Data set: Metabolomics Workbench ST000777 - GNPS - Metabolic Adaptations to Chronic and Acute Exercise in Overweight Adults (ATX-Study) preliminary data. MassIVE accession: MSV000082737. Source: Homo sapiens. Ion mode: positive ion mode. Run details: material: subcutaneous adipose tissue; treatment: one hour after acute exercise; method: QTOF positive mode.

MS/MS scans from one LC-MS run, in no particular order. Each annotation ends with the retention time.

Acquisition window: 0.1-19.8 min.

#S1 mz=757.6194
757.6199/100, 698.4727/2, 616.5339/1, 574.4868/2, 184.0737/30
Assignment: Lipid SM 38:2;O2 (C43H85N2O6P, [M+H]+); chains and positions are not fixed. Estimated probability 1.00. RT 6.8 min.
Annotated peaks: 757.6199 C43H86N2O6P+ (precursor); 184.0737 C5H15NO4P+

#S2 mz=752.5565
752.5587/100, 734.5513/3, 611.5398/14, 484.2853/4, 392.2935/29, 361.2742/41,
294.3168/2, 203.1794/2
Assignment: Lipid PE O-38:5 (C43H78NO7P, [M+H]+); chains and positions are not fixed. Estimated probability 0.99. RT 7.3 min.
Annotated peaks: 752.5587 C43H79NO7P+ (precursor); 734.5513 C43H77NO6P+ (loss of H2O); 611.5398 C41H71O3+; 361.2742 C23H37O3+; 294.3168 C20H40N+; 203.1794 C15H23+

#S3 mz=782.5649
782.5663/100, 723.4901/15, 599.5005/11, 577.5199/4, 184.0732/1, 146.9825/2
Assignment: Lipid PC 34:1 (C42H82NO8P, [M+Na]+); chains and positions are not fixed. Estimated probability 0.94. RT 6.8 min.
Annotated peaks: 782.5663 C42H82NNaO8P+ (precursor); 723.4901 C39H73NaO8P+ (loss of C3H9N); 146.9825 C2H5NaO4P+

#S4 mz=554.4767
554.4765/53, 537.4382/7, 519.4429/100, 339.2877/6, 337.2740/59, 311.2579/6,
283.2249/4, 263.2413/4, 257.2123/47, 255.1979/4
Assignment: Fragments are those of a diacylglycerol. Mass fits DG 12:0_18:2, C33H60O5, as [M+NH4]+. Chain lengths come from the fragments; sn-positions and double-bond positions are open. RT 6.4 min.
Annotated peaks: 554.4765 C33H64NO5+ (precursor); 519.4429 C33H59O4+ (loss of H2O + NH3); 337.2740 C21H37O3+; 311.2579 C19H35O3+; 257.2123 C15H29O3+

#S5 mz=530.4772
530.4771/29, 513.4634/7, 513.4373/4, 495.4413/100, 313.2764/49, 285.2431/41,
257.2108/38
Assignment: Fragments are those of a diacylglycerol. Mass fits DG 28:0, C31H60O5, as [M+NH4]+. RT 6.8 min.
Annotated peaks: 530.4771 C31H64NO5+ (precursor); 495.4413 C31H59O4+ (loss of H2O + NH3); 285.2431 C17H33O3+; 257.2108 C15H29O3+

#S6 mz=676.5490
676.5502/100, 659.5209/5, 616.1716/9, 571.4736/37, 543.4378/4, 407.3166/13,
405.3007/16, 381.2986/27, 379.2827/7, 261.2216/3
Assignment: Level 3: TG 38:4 | C41H70O6 | [M+NH4]+. RT 7.8 min.
Annotated peaks: 676.5502 C41H74NO6+ (precursor); 571.4736 C37H63O4+; 407.3166 C25H43O4+; 405.3007 C25H41O4+; 381.2986 C23H41O4+; 379.2827 C23H39O4+; 261.2216 C18H29O+

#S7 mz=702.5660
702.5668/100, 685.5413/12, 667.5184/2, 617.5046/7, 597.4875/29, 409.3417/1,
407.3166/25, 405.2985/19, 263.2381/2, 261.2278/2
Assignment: The ion is C43H76NO6+. Class: Glycerolipids. Estimated probability 0.98. RT 7.9 min.
Annotated peaks: 702.5668 C43H76NO6+ (precursor); 685.5413 C43H73O6+ (loss of NH3); 617.5046 C38H67NO5+•; 597.4875 C39H65O4+; 407.3166 C25H43O4+; 405.2985 C25H41O4+; 263.2381 C18H31O+

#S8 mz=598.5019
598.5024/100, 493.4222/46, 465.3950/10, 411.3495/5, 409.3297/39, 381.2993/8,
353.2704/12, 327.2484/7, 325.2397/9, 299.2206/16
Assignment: Lipid: TG 32:1 (C35H64O6, [M+NH4]+). RT 7.4 min.
Annotated peaks: 598.5024 C35H68NO6+ (precursor); 465.3950 C29H53O4+; 409.3297 C25H45O4+; 381.2993 C23H41O4+; 353.2704 C21H37O4+; 325.2397 C22H31NO+•; 299.2206 C17H31O4+

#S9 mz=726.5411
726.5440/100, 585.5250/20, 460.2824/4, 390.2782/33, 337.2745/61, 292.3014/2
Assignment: Lipid PE O-36:4 (C41H76NO7P, [M+H]+); chains and positions are not fixed. Estimated probability 0.99. RT 6.8 min.
Annotated peaks: 726.5440 C41H77NO7P+ (precursor); 585.5250 C39H69O3+; 460.2824 C23H43NO6P+; 337.2745 C21H37O3+; 292.3014 C20H38N+

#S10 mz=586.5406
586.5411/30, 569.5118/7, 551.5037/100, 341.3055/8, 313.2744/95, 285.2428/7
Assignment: DG 16:0_16:0, C35H68O5, [M+NH4]+; diacylglycerol by its class-specific fragments. RT 7.9 min.
Annotated peaks: 586.5411 C35H72NO5+ (precursor); 569.5118 C35H69O5+ (loss of NH3); 551.5037 C35H67O4+ (loss of H2O + NH3); 341.3055 C21H41O3+; 313.2744 C19H37O3+; 285.2428 C17H33O3+

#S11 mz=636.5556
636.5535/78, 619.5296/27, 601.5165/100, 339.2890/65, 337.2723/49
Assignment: Fragments are those of a diacylglycerol. Mass fits DG 18:1_18:2, C39H70O5, as [M+NH4]+. RT 7.6 min.
Annotated peaks: 636.5535 C39H74NO5+ (precursor); 619.5296 C39H71O5+ (loss of NH3); 601.5165 C39H69O4+ (loss of H2O + NH3); 339.2890 C21H39O3+; 337.2723 C21H37O3+

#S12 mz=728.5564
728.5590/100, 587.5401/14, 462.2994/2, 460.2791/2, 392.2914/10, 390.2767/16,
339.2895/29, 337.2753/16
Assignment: C41H79NO7P+; most likely C41H78NO7P as [M+H]+. No structure assigned. Class: Glycerophospholipids. Estimated probability 0.99. RT 7.2 min.
Annotated peaks: 728.5590 C41H79NO7P+ (precursor); 587.5401 C39H71O3+; 462.2994 C23H45NO6P+; 392.2914 C20H43NO4P+; 390.2767 C20H41NO4P+; 339.2895 C21H39O3+; 337.2753 C21H37O3+

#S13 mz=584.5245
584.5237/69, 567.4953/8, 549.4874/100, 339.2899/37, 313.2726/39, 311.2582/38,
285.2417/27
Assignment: DG 32:1, C35H66O5, [M+NH4]+; diacylglycerol by its class-specific fragments. RT 7.3 min.
Annotated peaks: 584.5237 C35H70NO5+ (precursor); 549.4874 C35H65O4+ (loss of H2O + NH3); 339.2899 C21H39O3+; 313.2726 C19H37O3+; 311.2582 C19H35O3+; 285.2417 C17H33O3+

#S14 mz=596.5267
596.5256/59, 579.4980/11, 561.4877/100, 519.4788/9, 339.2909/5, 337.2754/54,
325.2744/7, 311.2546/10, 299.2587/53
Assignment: Tentative composition C36H70NO5+. RT 7.3 min.
Annotated peaks: 596.5256 C36H70NO5+ (precursor); 579.4980 C36H67O5+ (loss of NH3); 561.4877 C36H65O4+ (loss of H2O + NH3); 519.4788 C34H63O3+ (loss of C2H7NO2); 339.2909 C21H39O3+; 337.2754 C21H37O3+; 325.2744 C20H37O3+; 299.2587 C18H35O3+

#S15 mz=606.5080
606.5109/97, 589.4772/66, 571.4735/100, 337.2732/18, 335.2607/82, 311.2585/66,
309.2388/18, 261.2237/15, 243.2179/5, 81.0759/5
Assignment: [M+NH4]+ of DG 16:1_18:3, C37H64O5 (rule-based lipid annotation). RT 6.8 min.
Annotated peaks: 606.5109 C37H68NO5+ (precursor); 571.4735 C37H63O4+ (loss of H2O + NH3); 337.2732 C21H37O3+; 311.2585 C19H35O3+

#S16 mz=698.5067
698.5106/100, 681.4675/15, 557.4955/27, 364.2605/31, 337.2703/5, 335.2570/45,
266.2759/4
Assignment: C39H73NO7P+; most likely C39H72NO7P as [M+H]+. No structure assigned. Class: Glycerophospholipids. Estimated probability 0.92. RT 6.4 min.
Annotated peaks: 698.5106 C39H73NO7P+ (precursor); 557.4955 C37H65O3+; 364.2605 C18H39NO4P+; 335.2570 C21H35O3+

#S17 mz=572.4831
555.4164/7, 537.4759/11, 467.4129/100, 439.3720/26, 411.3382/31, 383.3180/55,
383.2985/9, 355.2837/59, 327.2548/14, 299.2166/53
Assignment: Precursor ion composition C33H66NO6+; no structure assigned. RT 7.3 min.
Annotated peaks: 467.4129 C32H53NO+•; 355.2837 C21H39O4+; 327.2548 C19H35O4+

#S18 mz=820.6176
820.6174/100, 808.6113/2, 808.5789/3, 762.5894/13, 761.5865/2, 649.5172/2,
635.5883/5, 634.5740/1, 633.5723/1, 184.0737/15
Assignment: [M+H]+ of PC O-40:6, C48H86NO7P (rule-based lipid annotation). RT 6.9 min.
Annotated peaks: 820.6174 C48H87NO7P+ (precursor); 762.5894 C46H83O6P+•; 761.5865 C46H82O6P+ (loss of C2H5NO); 649.5172 C36H74O7P+; 634.5740 C40H76NO4+; 184.0737 C5H15NO4P+

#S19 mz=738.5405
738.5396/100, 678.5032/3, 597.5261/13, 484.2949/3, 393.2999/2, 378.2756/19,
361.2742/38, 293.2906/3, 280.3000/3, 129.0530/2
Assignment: C42H77NO7P+; most likely C42H76NO7P as [M+H]+. No structure assigned. Class: Glycerophospholipids. Estimated probability 0.96. RT 7.0 min.
Annotated peaks: 738.5396 C42H77NO7P+ (precursor); 597.5261 C40H69O3+; 393.2999 C24H41O4+; 378.2756 C19H41NO4P+; 361.2742 C23H37O3+; 280.3000 C19H38N+

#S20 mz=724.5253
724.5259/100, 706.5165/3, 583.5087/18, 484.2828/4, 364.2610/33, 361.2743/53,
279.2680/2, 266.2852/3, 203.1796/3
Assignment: The ion is C41H75NO7P+. Class: Glycerophospholipids. Estimated probability 1.00. RT 6.6 min.
Annotated peaks: 724.5259 C41H75NO7P+ (precursor); 706.5165 C41H73NO6P+ (loss of H2O); 583.5087 C39H67O3+; 484.2828 C25H43NO6P+; 364.2610 C18H39NO4P+; 361.2743 C23H37O3+; 279.2680 C19H35O+; 266.2852 C18H36N+; 203.1796 C15H23+

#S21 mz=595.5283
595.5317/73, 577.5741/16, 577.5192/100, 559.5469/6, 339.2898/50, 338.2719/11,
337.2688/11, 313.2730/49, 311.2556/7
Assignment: The ion is C37H71O5+. This ion alone may not settle the call. Estimated probability 0.95. RT 8.0 min.
Annotated peaks: 595.5317 C37H71O5+ (precursor); 577.5192 C37H69O4+ (loss of H2O); 339.2898 C21H39O3+; 313.2730 C19H37O3+

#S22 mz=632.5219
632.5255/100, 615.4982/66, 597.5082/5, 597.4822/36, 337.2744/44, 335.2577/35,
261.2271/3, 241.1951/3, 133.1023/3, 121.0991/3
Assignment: C39H70NO5+; most likely C39H66O5 as [M+NH4]+. No structure assigned. Class: Glycerolipids. Estimated probability 0.98. RT 6.9 min.
Annotated peaks: 632.5255 C39H70NO5+ (precursor); 615.4982 C39H67O5+ (loss of NH3); 337.2744 C21H37O3+; 335.2577 C21H35O3+; 241.1951 C18H25+

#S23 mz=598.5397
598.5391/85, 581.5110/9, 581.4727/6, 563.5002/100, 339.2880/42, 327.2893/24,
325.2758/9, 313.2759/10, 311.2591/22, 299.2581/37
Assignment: Lipid: DG 33:1 (C36H68O5, [M+NH4]+). RT 7.6 min.
Annotated peaks: 598.5391 C36H72NO5+ (precursor); 339.2880 C21H39O3+; 327.2893 C20H39O3+; 313.2759 C22H35N+•; 311.2591 C19H35O3+; 299.2581 C18H35O3+

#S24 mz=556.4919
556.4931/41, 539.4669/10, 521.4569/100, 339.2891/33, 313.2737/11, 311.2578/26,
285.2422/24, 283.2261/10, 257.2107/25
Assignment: diacylglycerol; DG 30:1; C33H62O5; [M+NH4]+. Only the total of carbons and double bonds is known. RT 6.8 min.
Annotated peaks: 556.4931 C33H66NO5+ (precursor); 539.4669 C33H63O5+ (loss of NH3); 521.4569 C33H61O4+ (loss of H2O + NH3); 339.2891 C21H39O3+; 313.2737 C19H37O3+; 311.2578 C19H35O3+; 285.2422 C17H33O3+; 283.2261 C17H31O3+; 257.2107 C15H29O3+

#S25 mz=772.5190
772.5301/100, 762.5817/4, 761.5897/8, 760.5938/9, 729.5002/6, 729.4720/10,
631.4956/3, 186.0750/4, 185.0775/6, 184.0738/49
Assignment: The ion is C43H76NNaO7P+. Class: Glycerophospholipids. This ion alone may not settle the call. Estimated probability 0.94. RT 6.8 min.
Annotated peaks: 772.5301 C43H76NNaO7P+ (precursor); 729.4720 C40H69NNaO7P+•

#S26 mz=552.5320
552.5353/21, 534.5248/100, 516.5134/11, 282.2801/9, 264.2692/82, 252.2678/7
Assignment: Head-group and chain ions give ceramide: Cer 18:1;O2/17:0, C35H69NO3, [M+H]+. Double-bond positions are not determined. RT 7.0 min.
Annotated peaks: 552.5353 C35H70NO3+ (precursor); 534.5248 C35H68NO2+ (loss of H2O); 516.5134 C35H66NO+ (loss of 2 H2O); 282.2801 C18H36NO+; 264.2692 C18H34N+; 252.2678 C17H34N+

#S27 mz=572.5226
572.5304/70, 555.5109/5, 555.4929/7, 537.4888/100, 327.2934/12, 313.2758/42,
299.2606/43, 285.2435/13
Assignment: Level 4: C34H70NO5+. RT 7.5 min.
Annotated peaks: 572.5304 C34H70NO5+ (precursor); 537.4888 C34H65O4+ (loss of H2O + NH3); 313.2758 C22H35N+•; 299.2606 C21H33N+•; 285.2435 C17H33O3+

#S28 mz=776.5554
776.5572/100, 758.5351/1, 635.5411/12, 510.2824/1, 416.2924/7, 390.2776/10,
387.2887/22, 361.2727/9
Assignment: C45H79NO7P+; most likely C45H78NO7P as [M+H]+. No structure assigned. Class: Glycerophospholipids. Estimated probability 0.97. RT 6.9 min.
Annotated peaks: 776.5572 C45H79NO7P+ (precursor); 635.5411 C43H71O3+; 416.2924 C22H43NO4P+; 387.2887 C25H39O3+; 361.2727 C23H37O3+

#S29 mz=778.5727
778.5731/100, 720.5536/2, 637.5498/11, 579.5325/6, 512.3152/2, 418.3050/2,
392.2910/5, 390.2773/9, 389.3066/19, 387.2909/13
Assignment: C45H81NO7P+; most likely C45H80NO7P as [M+H]+. No structure assigned. Class: Glycerophospholipids. Estimated probability 0.95. RT 7.2 min.
Annotated peaks: 778.5731 C45H81NO7P+ (precursor); 579.5325 C37H71O4+; 512.3152 C27H47NO6P+; 392.2910 C20H43NO4P+; 389.3066 C25H41O3+; 387.2909 C25H39O3+

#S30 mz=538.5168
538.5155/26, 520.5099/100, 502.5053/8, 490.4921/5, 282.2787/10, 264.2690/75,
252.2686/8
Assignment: Head-group and chain ions give ceramide: Cer 18:1;O2/16:0, C34H67NO3, [M+H]+. Double-bond positions are not determined. RT 6.8 min.
Annotated peaks: 538.5155 C34H68NO3+ (precursor); 520.5099 C34H66NO2+ (loss of H2O); 282.2787 C18H36NO+; 264.2690 C18H34N+; 252.2686 C17H34N+

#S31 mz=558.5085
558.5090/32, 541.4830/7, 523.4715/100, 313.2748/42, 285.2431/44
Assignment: DG 14:0_16:0, C33H64O5, [M+NH4]+; diacylglycerol by its class-specific fragments. RT 7.4 min.
Annotated peaks: 558.5090 C33H68NO5+ (precursor); 541.4830 C33H65O5+ (loss of NH3); 523.4715 C33H63O4+ (loss of H2O + NH3); 313.2748 C19H37O3+; 285.2431 C17H33O3+

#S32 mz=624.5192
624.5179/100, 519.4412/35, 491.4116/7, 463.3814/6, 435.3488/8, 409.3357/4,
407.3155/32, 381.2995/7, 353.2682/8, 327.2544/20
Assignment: [M+NH4]+ of TG 34:2, C37H66O6 (rule-based lipid annotation). RT 7.5 min.
Annotated peaks: 624.5179 C37H70NO6+ (precursor); 519.4412 C33H59O4+; 491.4116 C31H55O4+; 435.3488 C27H47O4+; 407.3155 C25H43O4+; 381.2995 C23H41O4+; 353.2682 C21H37O4+; 327.2544 C19H35O4+

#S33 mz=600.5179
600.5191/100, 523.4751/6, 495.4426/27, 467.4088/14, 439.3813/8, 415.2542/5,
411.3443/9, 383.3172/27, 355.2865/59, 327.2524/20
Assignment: [M+NH4]+ of TG 32:0, C35H66O6 (rule-based lipid annotation). RT 7.8 min.
Annotated peaks: 600.5191 C35H70NO6+ (precursor); 495.4426 C31H59O4+; 467.4088 C29H55O4+; 383.3172 C23H43O4+; 327.2524 C19H35O4+

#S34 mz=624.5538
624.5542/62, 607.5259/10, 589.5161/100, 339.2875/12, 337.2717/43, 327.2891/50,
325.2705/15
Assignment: Fragments are those of a diacylglycerol. Mass fits DG 17:0_18:2, C38H70O5, as [M+NH4]+. RT 7.8 min.
Annotated peaks: 624.5542 C38H74NO5+ (precursor); 327.2891 C20H39O3+

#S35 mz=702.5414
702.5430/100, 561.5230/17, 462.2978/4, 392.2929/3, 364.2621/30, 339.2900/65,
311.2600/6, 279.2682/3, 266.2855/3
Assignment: C39H77NO7P+; most likely C39H76NO7P as [M+H]+. No structure assigned. Class: Glycerophospholipids. Estimated probability 1.00. RT 7.2 min.
Annotated peaks: 702.5430 C39H77NO7P+ (precursor); 561.5230 C37H69O3+; 462.2978 C23H45NO6P+; 392.2929 C20H43NO4P+; 339.2900 C21H39O3+; 279.2682 C19H35O+; 266.2855 C18H36N+

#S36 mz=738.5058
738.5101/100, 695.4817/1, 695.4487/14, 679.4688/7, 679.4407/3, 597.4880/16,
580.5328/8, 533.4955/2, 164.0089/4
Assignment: Fragments are those of a phosphatidylethanolamine. Mass fits PE 36:5, C41H72NO8P, as [M+H]+. RT 6.4 min.
Annotated peaks: 738.5101 C41H73NO8P+ (precursor); 679.4688 C39H68O7P+ (loss of C2H5NO); 597.4880 C39H65O4+; 580.5328 C36H70NO4+

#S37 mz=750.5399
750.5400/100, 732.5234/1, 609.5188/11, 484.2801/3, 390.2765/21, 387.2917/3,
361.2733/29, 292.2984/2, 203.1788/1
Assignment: C43H77NO7P+; most likely C43H76NO7P as [M+H]+. No structure assigned. Class: Glycerophospholipids. Estimated probability 0.99. RT 6.8 min.
Annotated peaks: 750.5400 C43H77NO7P+ (precursor); 484.2801 C25H43NO6P+; 390.2765 C20H41NO4P+; 361.2733 C23H37O3+; 203.1788 C15H23+
